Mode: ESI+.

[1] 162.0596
162.0592 533 = C6H12NO2S+ (precursor); 145.0804 22; 145.0535 64; 144.0857 118; 144.0488 999 = C6H10NOS+ loss of H2O; 143.0780 58; 142.9870 27; 137.0648 64; 134.0638 23; 117.0605 26; 116.0529 223 = C5H10NS+ loss of CH2O2; 95.0545 25; 90.0411 35; 89.0425 138 = C4H9S+ loss of C2H3NO2
-> The ion is C6H12NO2S+. RT 2.5 min.

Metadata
Source: Mus musculus
Acquired on: impact
Preparation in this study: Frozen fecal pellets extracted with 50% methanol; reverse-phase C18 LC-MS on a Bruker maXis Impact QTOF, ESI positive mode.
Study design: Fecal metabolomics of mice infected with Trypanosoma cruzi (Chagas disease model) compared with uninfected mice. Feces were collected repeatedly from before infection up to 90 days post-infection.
Method: LC-MS C18 positive ESI, maXis Impact
Extract: 50% methanol
Infection phase: post
Time: day 21 post-infection
Latitude and longitude as deposited: 32.84 N, 117.26 W
Material: feces
Health: Chagas disease (infected)
Treatment: Trypanosoma cruzi infection (CL+Luc)
